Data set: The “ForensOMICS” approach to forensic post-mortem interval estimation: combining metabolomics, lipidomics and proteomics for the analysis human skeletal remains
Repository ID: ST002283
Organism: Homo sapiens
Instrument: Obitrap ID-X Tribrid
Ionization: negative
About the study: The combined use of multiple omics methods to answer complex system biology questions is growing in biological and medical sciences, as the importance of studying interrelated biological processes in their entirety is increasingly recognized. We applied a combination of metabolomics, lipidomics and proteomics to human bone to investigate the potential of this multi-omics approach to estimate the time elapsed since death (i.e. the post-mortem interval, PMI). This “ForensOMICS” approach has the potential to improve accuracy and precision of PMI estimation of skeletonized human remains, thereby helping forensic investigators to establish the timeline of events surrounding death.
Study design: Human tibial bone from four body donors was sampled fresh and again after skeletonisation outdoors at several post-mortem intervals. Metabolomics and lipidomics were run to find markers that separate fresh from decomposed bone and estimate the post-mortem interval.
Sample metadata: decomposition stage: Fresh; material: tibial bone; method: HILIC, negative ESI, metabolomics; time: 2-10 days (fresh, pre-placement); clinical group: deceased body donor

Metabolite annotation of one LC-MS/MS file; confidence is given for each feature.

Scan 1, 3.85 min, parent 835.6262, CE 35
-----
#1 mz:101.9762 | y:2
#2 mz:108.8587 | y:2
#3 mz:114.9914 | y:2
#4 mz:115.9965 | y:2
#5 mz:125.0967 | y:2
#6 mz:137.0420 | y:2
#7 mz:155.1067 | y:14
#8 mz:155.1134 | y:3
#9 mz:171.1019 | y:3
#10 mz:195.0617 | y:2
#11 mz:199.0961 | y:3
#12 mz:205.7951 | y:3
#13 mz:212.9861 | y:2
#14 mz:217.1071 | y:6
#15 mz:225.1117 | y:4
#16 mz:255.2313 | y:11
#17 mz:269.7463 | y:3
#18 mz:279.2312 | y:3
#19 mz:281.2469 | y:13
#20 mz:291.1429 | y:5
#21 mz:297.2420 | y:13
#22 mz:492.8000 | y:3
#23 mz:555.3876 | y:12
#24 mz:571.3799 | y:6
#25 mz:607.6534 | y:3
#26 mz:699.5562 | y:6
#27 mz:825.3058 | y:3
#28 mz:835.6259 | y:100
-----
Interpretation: The ion is C49H87O10-.
Assigned peaks: 835.6259 C49H87O10- precursor; 699.5562 C44H75O6- (C5H12O4 lost); 571.3799 C31H55O9-; 555.3876 C31H55O8-; 297.2420 C18H33O3-; 291.1429 C13H23O7-; 281.2469 C18H33O2-; 279.2312 C18H31O2-; 255.2313 C16H31O2-; 225.1117 C12H17O4-; 217.1071 C10H17O5-; 212.9861 C4H5O10-; 199.0961 C10H15O4-; 171.1019 C9H15O3-; 155.1067 C9H15O2-; 125.0967 C8H13O-

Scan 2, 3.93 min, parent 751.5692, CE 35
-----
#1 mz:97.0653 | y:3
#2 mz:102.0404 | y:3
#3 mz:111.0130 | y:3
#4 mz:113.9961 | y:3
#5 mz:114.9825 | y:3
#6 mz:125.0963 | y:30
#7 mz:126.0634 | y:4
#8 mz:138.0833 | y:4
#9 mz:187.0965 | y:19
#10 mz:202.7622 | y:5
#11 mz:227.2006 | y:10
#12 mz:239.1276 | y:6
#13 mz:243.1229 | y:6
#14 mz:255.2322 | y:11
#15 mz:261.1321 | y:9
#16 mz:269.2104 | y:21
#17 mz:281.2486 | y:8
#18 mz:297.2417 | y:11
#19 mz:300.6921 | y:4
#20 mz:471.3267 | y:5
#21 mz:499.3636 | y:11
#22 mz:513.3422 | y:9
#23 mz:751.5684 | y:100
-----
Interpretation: Ion C44H79O9-, likely [M-H]- of C44H80O9; structure open.
Assigned peaks: 751.5684 C44H79O9- precursor; 513.3422 C28H49O8-; 499.3636 C28H51O7-; 471.3267 C26H47O7-; 297.2417 C18H33O3-; 281.2486 C18H33O2-; 269.2104 C16H29O3-; 261.1321 C12H21O6-; 255.2322 C16H31O2-; 243.1229 C12H19O5-; 239.1276 C13H19O4-; 227.2006 C14H27O2-; 187.0965 C9H15O4-; 125.0963 C8H13O-; 97.0653 C6H9O-

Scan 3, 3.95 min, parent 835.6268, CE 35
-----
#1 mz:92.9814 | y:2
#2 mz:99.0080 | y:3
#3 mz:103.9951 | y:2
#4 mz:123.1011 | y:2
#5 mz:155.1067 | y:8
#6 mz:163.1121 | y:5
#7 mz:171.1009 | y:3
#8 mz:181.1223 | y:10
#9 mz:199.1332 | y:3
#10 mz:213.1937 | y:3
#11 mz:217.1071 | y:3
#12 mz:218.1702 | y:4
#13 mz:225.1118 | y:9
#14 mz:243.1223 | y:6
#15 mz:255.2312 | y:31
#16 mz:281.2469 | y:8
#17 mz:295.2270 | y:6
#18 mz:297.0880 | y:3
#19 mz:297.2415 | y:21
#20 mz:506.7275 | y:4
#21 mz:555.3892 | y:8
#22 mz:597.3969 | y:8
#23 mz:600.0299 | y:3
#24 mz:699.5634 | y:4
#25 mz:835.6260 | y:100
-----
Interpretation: The ion is C49H87O10-.
Assigned peaks: 835.6260 C49H87O10- precursor; 699.5634 C48H75O3- (CH12O7 lost); 597.3969 C33H57O9-; 555.3892 C31H55O8-; 297.2415 C18H33O3-; 295.2270 C18H31O3-; 281.2469 C18H33O2-; 255.2312 C16H31O2-; 243.1223 C12H19O5-; 225.1118 C12H17O4-; 217.1071 C10H17O5-; 199.1332 C11H19O3-; 181.1223 C11H17O2-; 171.1009 C9H15O3-; 163.1121 C11H15O-; 155.1067 C9H15O2-; 99.0080 C4H3O3-; 92.9814 CHO5-

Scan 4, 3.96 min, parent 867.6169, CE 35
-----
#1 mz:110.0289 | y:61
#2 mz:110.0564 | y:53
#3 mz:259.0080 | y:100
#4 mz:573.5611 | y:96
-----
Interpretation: The ion is C49H87O12-. This ion alone may not settle the call.
Assigned peaks: 573.5611 C39H73O2-; 259.0080 C9H7O9-

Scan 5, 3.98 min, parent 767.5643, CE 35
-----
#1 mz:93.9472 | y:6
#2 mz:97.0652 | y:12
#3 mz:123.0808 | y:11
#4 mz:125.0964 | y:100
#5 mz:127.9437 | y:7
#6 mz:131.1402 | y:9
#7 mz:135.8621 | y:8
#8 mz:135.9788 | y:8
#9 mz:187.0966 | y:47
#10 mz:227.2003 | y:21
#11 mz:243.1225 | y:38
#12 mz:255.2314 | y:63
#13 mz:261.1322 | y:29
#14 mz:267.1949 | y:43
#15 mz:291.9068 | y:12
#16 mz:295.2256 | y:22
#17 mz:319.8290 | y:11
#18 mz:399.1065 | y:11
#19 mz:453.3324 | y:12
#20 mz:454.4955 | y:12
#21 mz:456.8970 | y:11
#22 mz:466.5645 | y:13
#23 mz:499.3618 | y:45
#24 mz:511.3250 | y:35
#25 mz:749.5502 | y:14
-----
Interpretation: The ion is C44H79O10-.
Assigned peaks: 749.5502 C44H77O9- (H2O lost); 511.3250 C28H47O8-; 499.3618 C28H51O7-; 295.2256 C18H31O3-; 267.1949 C16H27O3-; 261.1322 C12H21O6-; 255.2314 C16H31O2-; 243.1225 C12H19O5-; 227.2003 C14H27O2-; 187.0966 C9H15O4-; 125.0964 C8H13O-; 123.0808 C8H11O-; 97.0652 C6H9O-
